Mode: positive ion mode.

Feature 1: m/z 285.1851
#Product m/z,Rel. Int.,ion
57.034,4.0,C3H5O+
57.071,10.8,C4H9+
67.055,6.2,C5H7+
71.086,7.9,C5H11+
81.070,4.3,C6H9+
83.086,4.0,
85.065,85.1,C5H9O+
85.102,4.6,C6H13+
93.070,2.4,
95.086,8.0,C7H11+ (C12H14O2 lost)
96.861,2.4,
109.101,3.5,
113.060,3.6,
131.139,2.9,
143.086,3.1,
155.071,2.3,
155.085,12.3,
181.101,3.8,
183.080,6.0,C13H11O+ (C6H14O lost)
183.116,3.5,
196.089,3.2,
197.096,8.0,C14H13O+ (C5H12O lost)
197.132,12.4,C15H17+ (C4H8O2 lost)
207.117,8.2,C16H15+ (C3H10O2 lost)
209.095,2.8,
210.104,5.9,
224.119,14.1,C16H16O+•
225.128,100.0,C16H17O+ (C3H8O lost)
227.142,4.4,
233.900,3.8,
239.144,3.5,
239.180,4.5,C18H23+ (CH2O2 lost)
243.141,3.3,
252.152,4.2,
267.174,48.0,C19H23O+ (H2O lost)
285.184,23.9,C19H25O2+ (precursor)
What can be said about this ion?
Ion formula C19H25O2+; adduct and structure open. It comes off at 9.5 min.

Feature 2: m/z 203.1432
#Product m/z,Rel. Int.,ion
55.055,4.2,C4H7+ (C10H12O lost)
67.055,3.5,C5H7+ (C9H12O lost)
69.071,43.0,C5H9+ (C9H10O lost)
79.055,7.0,C6H7+ (C8H12O lost)
81.070,10.1,C6H9+ (C8H10O lost)
91.055,3.5,C7H7+ (C7H12O lost)
93.070,7.9,C7H9+ (C7H10O lost)
95.050,24.8,C6H7O+ (C8H12 lost)
95.086,12.8,C7H11+ (C7H8O lost)
97.065,15.0,C6H9O+ (C8H10 lost)
105.070,24.2,C8H9+ (C6H10O lost)
107.086,15.3,C8H11+ (C6H8O lost)
109.065,6.0,C7H9O+ (C7H10 lost)
109.101,3.6,C8H13+ (C6H6O lost)
119.086,29.4,C9H11+ (C5H8O lost)
121.065,5.2,C8H9O+ (C6H10 lost)
121.102,7.8,C9H13+ (C5H6O lost)
129.070,4.0,C10H9+ (C4H10O lost)
131.086,13.9,C10H11+ (C4H8O lost)
133.065,8.7,C9H9O+ (C5H10 lost)
133.101,16.9,C10H13+ (C4H6O lost)
142.078,6.2,C11H10+•
143.086,21.3,C11H11+ (C3H8O lost)
145.101,19.7,C11H13+ (C3H6O lost)
147.081,8.5,C10H11O+ (C4H8 lost)
147.117,7.2,C11H15+ (C3H4O lost)
156.094,6.0,C12H12+•
157.101,37.7,C12H13+ (C2H6O lost)
159.117,29.4,C12H15+ (C2H4O lost)
161.096,12.8,C11H13O+ (C3H6 lost)
161.133,4.7,C12H17+ (C2H2O lost)
170.109,16.5,C13H14+•
173.133,9.4,C13H17+ (CH2O lost)
175.148,11.7,C13H19+ (CO lost)
185.133,28.4,C14H17+ (H2O lost)
203.143,100.0,C14H19O+ (precursor)
Best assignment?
Ion formula C14H19O+; adduct and structure open. It comes off at 9.7 min.

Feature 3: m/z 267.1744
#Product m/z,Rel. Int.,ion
55.055,1.7,
69.070,1.3,
71.086,1.1,
81.070,1.7,
83.050,3.0,
95.086,1.5,
124.062,1.0,
155.086,93.0,C12H11+ (C7H12O lost)
167.085,6.8,C13H11+ (C6H12O lost)
169.102,3.7,
179.086,1.3,
181.101,15.1,C14H13+ (C5H10O lost)
183.117,10.2,C14H15+ (C5H8O lost)
192.094,10.5,C15H12+•
195.117,1.1,
197.098,2.9,
197.133,33.9,C15H17+ (C4H6O lost)
206.110,1.9,
207.095,1.9,
207.117,42.7,C16H15+ (C3H8O lost)
209.132,2.4,
211.148,2.8,
216.838,2.1,
216.863,5.7,
224.120,2.6,
225.091,1.5,
225.127,100.0,C16H17O+ (C3H6 lost)
225.166,2.5,
249.129,2.0,
249.164,4.8,C19H21+ (H2O lost)
267.175,16.4,C19H23O+ (precursor)
Identity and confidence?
Ion formula C19H23O+; adduct and structure open. It comes off at 9.7 min.

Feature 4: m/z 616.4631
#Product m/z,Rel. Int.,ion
57.070,10.5,C4H9+
65.886,3.7,
71.086,19.0,C5H11+
73.892,4.0,
85.102,20.5,C6H13+
87.044,7.9,C4H7O2+
89.060,100.0,C4H9O2+
133.086,41.3,C6H13O3+
141.164,6.6,C10H21+
177.112,10.1,
303.325,11.0,
328.097,3.6,
529.737,3.8,
Which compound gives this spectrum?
Ion C30H66NO11+, likely [M+NH4]+ of C30H62O11; structure open. It comes off at 9.8 min.
Possible structures for C30H62O11 [M+NH4]+ (probability): CCCCCCCCCCOCCOCCOCCOCCOCCOCCOCCOCCOCCOCCO: 0.46 | none of these: 0.54

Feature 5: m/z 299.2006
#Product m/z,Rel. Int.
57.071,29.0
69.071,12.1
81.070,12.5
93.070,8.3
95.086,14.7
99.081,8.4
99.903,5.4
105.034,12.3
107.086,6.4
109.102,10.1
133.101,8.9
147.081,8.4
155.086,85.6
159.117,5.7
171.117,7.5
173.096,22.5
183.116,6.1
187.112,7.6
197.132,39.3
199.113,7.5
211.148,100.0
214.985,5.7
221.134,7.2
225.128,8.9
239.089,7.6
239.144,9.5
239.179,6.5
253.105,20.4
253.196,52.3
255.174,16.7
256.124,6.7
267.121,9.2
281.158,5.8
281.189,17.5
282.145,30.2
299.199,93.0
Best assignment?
Not annotated. It comes off at 10.2 min.

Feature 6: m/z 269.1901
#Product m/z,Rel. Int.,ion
55.055,3.7,C4H7+
57.070,4.6,C4H9+
67.055,2.6,C5H7+
69.070,5.2,C5H9+
71.086,3.6,C5H11+ (C14H14O lost)
81.070,6.7,C6H9+ (C13H16O lost)
83.086,3.5,C6H11+ (C13H14O lost)
93.070,2.6,C7H9+ (C12H16O lost)
95.086,5.9,C7H11+ (C12H14O lost)
97.101,2.6,C7H13+ (C12H12O lost)
109.102,4.2,C8H13+ (C11H12O lost)
111.044,3.9,
121.101,3.1,C9H13+ (C10H12O lost)
123.117,3.1,C9H15+ (C10H10O lost)
133.101,2.7,C10H13+ (C9H12O lost)
135.117,2.8,C10H15+ (C9H10O lost)
143.086,3.0,C11H11+ (C8H14O lost)
157.101,4.6,C12H13+ (C7H12O lost)
159.117,2.4,C12H15+ (C7H10O lost)
167.085,2.6,
171.081,3.1,C12H11O+ (C7H14 lost)
171.117,17.9,C13H15+ (C6H10O lost)
173.133,2.2,C13H17+ (C6H8O lost)
181.101,4.0,C14H13+ (C5H12O lost)
185.096,6.2,C13H13O+ (C6H12 lost)
185.132,4.6,C14H17+ (C5H8O lost)
187.112,4.7,C13H15O+ (C6H10 lost)
195.117,3.9,C15H15+ (C4H10O lost)
199.112,6.7,C14H15O+ (C5H10 lost)
209.132,7.3,C16H17+ (C3H8O lost)
213.128,38.8,C15H17O+ (C4H8 lost)
217.122,8.2,
227.144,21.0,C16H19O+ (C3H6 lost)
228.232,5.3,
251.179,9.7,
269.190,100.0,C19H25O+ (precursor)
What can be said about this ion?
Ion formula C19H25O+; adduct and structure open. It comes off at 10.3 min.

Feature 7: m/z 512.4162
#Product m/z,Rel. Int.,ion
57.071,1.7,
73.065,1.8,
74.097,2.8,
87.045,3.5,
89.060,100.0,C4H9O2+
105.070,2.6,
107.071,1.8,
130.087,1.7,
133.086,54.6,C6H13O3+
177.112,11.8,C8H17O4+
221.139,1.4,
239.150,1.9,
283.176,1.8,
327.202,7.4,C14H31O8+ (C12H27N lost)
What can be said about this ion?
Ion C26H58NO8+, likely [M+NH4]+ of C26H54O8; structure open. It comes off at 10.4 min.
Possible structures for C26H54O8 [M+NH4]+ (probability): Dodecylheptaglycol, CCCCCCCCCCCCOCCOCCOCCOCCOCCOCCOCCO: 0.30 | CCCCCCCCCCC(C)OCCOCCOCCOCCOCCOCCOCCO (in silico): 0.05 | none of these: 0.65

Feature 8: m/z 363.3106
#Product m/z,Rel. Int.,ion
57.071,6.6,C4H9+
59.050,3.5,
71.086,7.0,C5H11+
81.070,4.6,C6H9+
89.060,100.0,
90.977,41.1,
95.086,3.0,
107.071,7.6,C4H11O3+
130.086,2.5,
133.086,35.4,
151.097,4.6,C6H15O4+
158.965,11.9,
177.113,5.4,
195.123,22.8,C8H19O5+ (C12H24 lost)
220.863,2.3,
303.333,2.9,
319.942,2.7,
Identity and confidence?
Ion C20H43O5+, likely [M+H]+ of C20H42O5; structure open. Class: Organooxygen compounds. It comes off at 10.4 min.
Possible structures for C20H42O5 [M+H]+ (probability): 3,6,9,12-Tetraoxatetracosan-1-ol, CCCCCCCCCCCCOCCOCCOCCOCCO: 0.30 | 2-[2-[2-[2-(3-methylundecoxy)ethoxy]ethoxy]ethoxy]ethanol, CCCCCCCCC(C)CCOCCOCCOCCOCCO: 0.03 | 2-[2-[2-(2-dodecan-2-yloxyethoxy)ethoxy]ethoxy]ethanol, CCCCCCCCCCC(C)OCCOCCOCCOCCO: 0.03 | none of these: 0.64

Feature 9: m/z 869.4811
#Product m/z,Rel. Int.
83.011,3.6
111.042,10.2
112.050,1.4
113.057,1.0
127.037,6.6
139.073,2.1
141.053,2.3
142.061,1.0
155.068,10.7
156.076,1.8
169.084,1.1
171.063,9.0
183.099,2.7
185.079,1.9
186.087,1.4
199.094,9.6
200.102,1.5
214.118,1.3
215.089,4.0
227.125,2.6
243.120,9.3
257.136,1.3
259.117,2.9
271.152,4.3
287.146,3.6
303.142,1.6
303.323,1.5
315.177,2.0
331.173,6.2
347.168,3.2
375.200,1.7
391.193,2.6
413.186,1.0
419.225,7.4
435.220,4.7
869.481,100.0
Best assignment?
No annotation. It comes off at 10.5 min.

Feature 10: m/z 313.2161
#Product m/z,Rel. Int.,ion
57.071,4.0,
69.071,19.3,C5H9+
81.070,7.2,C6H9+
83.086,3.9,
95.086,24.4,C7H11+
105.070,5.5,C8H9+
107.086,6.4,C8H11+
109.065,5.7,C7H9O+
109.101,6.3,C8H13+
115.076,26.9,C6H11O2+ (C15H18 lost)
131.086,11.3,C10H11+ (C11H18O2 lost)
133.101,5.4,C10H13+ (C11H16O2 lost)
143.086,4.4,C11H11+ (C10H18O2 lost)
145.102,7.9,C11H13+ (C10H16O2 lost)
147.117,83.1,C11H15+ (C10H14O2 lost)
155.085,7.4,C12H11+ (C9H18O2 lost)
157.101,19.5,C12H13+ (C9H16O2 lost)
169.101,59.8,C13H13+ (C8H16O2 lost)
171.117,27.8,C13H15+ (C8H14O2 lost)
173.133,29.0,C13H17+ (C8H12O2 lost)
183.117,17.6,C14H15+ (C7H14O2 lost)
185.133,14.6,C14H17+ (C7H12O2 lost)
187.148,11.9,C14H19+ (C7H10O2 lost)
195.117,5.7,C15H15+ (C6H14O2 lost)
197.133,19.1,C15H17+ (C6H12O2 lost)
199.149,8.5,C15H19+ (C6H10O2 lost)
211.148,82.1,C16H19+ (C5H10O2 lost)
225.164,71.0,C17H21+ (C4H8O2 lost)
235.148,4.1,C18H19+ (C3H10O2 lost)
239.179,4.3,C18H23+ (C3H6O2 lost)
253.159,4.7,C18H21O+ (C3H8O lost)
267.120,4.8,
267.211,100.0,C20H27+ (CH2O2 lost)
295.205,15.3,
296.159,9.1,
313.212,26.7,
Which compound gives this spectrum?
Ion formula C21H29O2+; adduct and structure open. Class: Prenol lipids. It comes off at 10.5 min.

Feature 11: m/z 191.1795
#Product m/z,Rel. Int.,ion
55.055,3.7,C4H7+ (C10H16 lost)
57.071,4.1,C4H9+ (C10H14 lost)
67.055,3.6,C5H7+ (C9H16 lost)
69.071,20.7,C5H9+ (C9H14 lost)
79.055,3.7,C6H7+ (C8H16 lost)
81.070,8.0,C6H9+ (C8H14 lost)
83.086,11.4,C6H11+ (C8H12 lost)
91.055,0.7,
93.070,16.7,C7H9+ (C7H14 lost)
95.086,43.6,C7H11+ (C7H12 lost)
97.102,5.3,C7H13+ (C7H10 lost)
105.070,1.0,
107.086,27.0,C8H11+ (C6H12 lost)
109.102,40.7,C8H13+ (C6H10 lost)
121.101,43.6,C9H13+ (C5H10 lost)
123.117,5.0,C9H15+ (C5H8 lost)
133.101,1.5,
135.117,64.4,C10H15+ (C4H8 lost)
147.117,1.8,
148.125,2.3,
149.133,33.1,C11H17+ (C3H6 lost)
163.148,1.3,
191.179,100.0,C14H23+ (precursor)
Which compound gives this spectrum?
Ion formula C14H23+; adduct and structure open. It comes off at 10.6 min.

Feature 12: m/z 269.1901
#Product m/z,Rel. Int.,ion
55.055,5.2,C4H7+
57.071,3.1,C4H9+
67.055,6.0,C5H7+
69.070,10.6,C5H9+
81.070,17.0,C6H9+ (C13H16O lost)
83.086,4.3,C6H11+ (C13H14O lost)
93.070,7.8,C7H9+ (C12H16O lost)
95.086,12.6,C7H11+ (C12H14O lost)
97.102,3.7,C7H13+ (C12H12O lost)
105.070,3.4,C8H9+ (C11H16O lost)
107.086,4.4,C8H11+ (C11H14O lost)
109.102,4.3,C8H13+ (C11H12O lost)
123.117,4.5,C9H15+ (C10H10O lost)
131.086,6.3,C10H11+ (C9H14O lost)
143.086,8.6,C11H11+ (C8H14O lost)
147.080,7.3,C10H11O+ (C9H14 lost)
149.132,3.1,C11H17+ (C8H8O lost)
157.102,6.4,C12H13+ (C7H12O lost)
159.081,4.1,C11H11O+ (C8H14 lost)
159.117,5.6,C12H15+ (C7H10O lost)
169.101,5.2,C13H13+ (C6H12O lost)
171.117,6.0,C13H15+ (C6H10O lost)
173.132,3.8,C13H17+ (C6H8O lost)
181.102,3.7,C14H13+ (C5H12O lost)
183.117,11.6,C14H15+ (C5H10O lost)
185.133,5.9,C14H17+ (C5H8O lost)
187.111,3.9,
195.117,5.2,C15H15+ (C4H10O lost)
199.112,5.4,C14H15O+ (C5H10 lost)
199.148,10.1,C15H19+ (C4H6O lost)
209.132,16.0,C16H17+ (C3H8O lost)
213.128,18.8,C15H17O+ (C4H8 lost)
227.143,10.4,C16H19O+ (C3H6 lost)
227.178,3.0,
251.179,7.6,C19H23+ (H2O lost)
269.190,100.0,C19H25O+ (precursor)
What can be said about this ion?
Ion formula C19H25O+; adduct and structure open. It comes off at 10.7 min.

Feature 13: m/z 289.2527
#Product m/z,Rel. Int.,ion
69.070,7.3,C5H9+
71.086,7.9,C5H11+
81.071,11.5,C6H9+
83.086,7.0,C6H11+
93.070,5.4,C7H9+ (C13H24O lost)
95.049,4.7,C6H7O+ (C14H26 lost)
95.086,18.8,C7H11+ (C13H22O lost)
107.086,8.2,C8H11+ (C12H22O lost)
109.102,15.7,C8H13+ (C12H20O lost)
119.085,5.2,C9H11+ (C11H22O lost)
121.102,8.7,C9H13+ (C11H20O lost)
123.117,6.2,C9H15+ (C11H18O lost)
133.100,3.7,
135.117,15.4,C10H15+ (C10H18O lost)
137.133,4.5,C10H17+ (C10H16O lost)
149.133,12.0,C11H17+ (C9H16O lost)
151.112,5.8,C10H15O+ (C10H18 lost)
163.148,8.3,C12H19+ (C8H14O lost)
171.905,4.0,
191.180,100.0,C14H23+ (C6H10O lost)
215.180,4.2,C16H23+ (C4H10O lost)
233.153,5.0,
243.212,4.2,C18H27+ (C2H6O lost)
271.241,6.2,
289.252,10.0,C20H33O+ (precursor)
Identity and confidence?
Ion formula C20H33O+; adduct and structure open. It comes off at 10.7 min.

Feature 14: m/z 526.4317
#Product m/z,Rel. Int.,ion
57.071,7.0,C4H9+
71.086,3.4,
74.097,11.6,
85.101,2.4,
87.044,3.6,
89.060,100.0,
101.872,1.4,
103.033,1.5,
107.070,1.6,
129.989,1.3,
130.086,2.1,
133.086,51.1,
177.112,10.0,
216.814,5.7,
216.842,6.2,
303.328,3.6,
327.200,6.6,
Identity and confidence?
Ion C27H60NO8+, likely [M+NH4]+ of C27H56O8; structure open. Class: Organooxygen compounds. It comes off at 10.7 min.
Possible structures for C27H56O8 [M+NH4]+ (probability): CCCCCCCCCCCCCOCCOCCOCCOCCOCCOCCOCCO: 0.19 | CCCCCCCCCCCC(C)OCCOCCOCCOCCOCCOCCOCCO (in silico): 0.10 | none of these: 0.71

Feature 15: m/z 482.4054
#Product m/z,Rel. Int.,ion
57.071,13.0,C4H9+
69.070,1.9,
71.086,9.4,C5H11+
73.065,3.7,
74.097,16.2,
85.102,7.3,C6H13+
87.044,2.2,
89.060,100.0,
107.070,2.0,
130.086,2.3,
133.086,43.0,
140.864,1.4,
177.113,9.5,
195.122,2.6,
233.212,1.5,
283.175,8.5,
Identity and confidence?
Ion C25H56NO7+, likely [M+NH4]+ of C25H52O7; structure open. Class: Organooxygen compounds. It comes off at 10.7 min.
Possible structures for C25H52O7 [M+NH4]+ (probability): CCCCCCCCCCCCCOCCOCCOCCOCCOCCOCCO: 0.21 | CCCCCCCCCCCC(C)OCCOCCOCCOCCOCCOCCO (in silico): 0.12 | CC(C)CCCCCCCCCCOCCOCCOCCOCCOCCOCCO: 0.03 | none of these: 0.64

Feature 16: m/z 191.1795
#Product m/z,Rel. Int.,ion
55.055,8.2,C4H7+ (C10H16 lost)
57.071,5.6,C4H9+ (C10H14 lost)
69.070,15.7,C5H9+ (C9H14 lost)
81.070,8.7,C6H9+ (C8H14 lost)
83.086,16.1,C6H11+ (C8H12 lost)
93.070,21.3,C7H9+ (C7H14 lost)
95.086,44.7,C7H11+ (C7H12 lost)
97.102,7.5,C7H13+ (C7H10 lost)
107.086,39.5,C8H11+ (C6H12 lost)
109.101,39.1,C8H13+ (C6H10 lost)
121.101,48.9,C9H13+ (C5H10 lost)
131.086,27.3,
135.117,61.8,C10H15+ (C4H8 lost)
149.133,28.6,C11H17+ (C3H6 lost)
168.058,8.4,
173.132,7.3,
191.179,100.0,C14H23+ (precursor)
Annotation?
Ion formula C14H23+; adduct and structure open. It comes off at 10.7 min.

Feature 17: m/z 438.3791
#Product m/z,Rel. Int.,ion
57.071,10.3,C4H9+
71.086,9.2,C5H11+
73.065,2.9,
74.097,27.9,
85.101,7.0,C6H13+
89.060,100.0,
107.071,2.6,
129.152,2.3,
133.086,54.4,
151.096,4.9,C6H15O4+
177.112,6.7,
195.122,4.8,C8H19O5+
217.977,10.5,
239.149,22.8,C10H23O6+ (C13H29N lost)
260.217,3.1,
303.341,3.4,
What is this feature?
Ion formula C23H52NO6+; adduct and structure open. Class: Organooxygen compounds. It comes off at 10.7 min.

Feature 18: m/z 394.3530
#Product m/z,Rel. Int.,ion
57.071,14.2,C4H9+
71.086,13.7,C5H11+
74.097,19.7,
83.924,4.4,
85.102,10.5,C6H13+
89.060,100.0,
107.071,10.6,C4H11O3+
107.847,5.3,
133.086,47.6,
160.904,4.7,
177.112,7.7,
195.123,47.8,C8H19O5+ (C13H29N lost)
223.852,5.9,
337.666,4.9,
What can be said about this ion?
Ion C21H48NO5+, likely [M+NH4]+ of C21H44O5; structure open. Class: Organooxygen compounds. It comes off at 10.7 min.
Possible structures for C21H44O5 [M+NH4]+ (probability): 2-[2-[2-(2-tridecoxyethoxy)ethoxy]ethoxy]ethanol, CCCCCCCCCCCCCOCCOCCOCCOCCO: 0.13 | 2-[2-[2-(2-tridecan-7-yloxyethoxy)ethoxy]ethoxy]ethanol, CCCCCCC(CCCCCC)OCCOCCOCCOCCO: 0.06 | CCCCCCCCCCCC(C)OCCOCCOCCOCCO (in silico): 0.04 | none of these: 0.77

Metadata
Acquired on: Q Exactive HF
This injection: run type: blank
Title: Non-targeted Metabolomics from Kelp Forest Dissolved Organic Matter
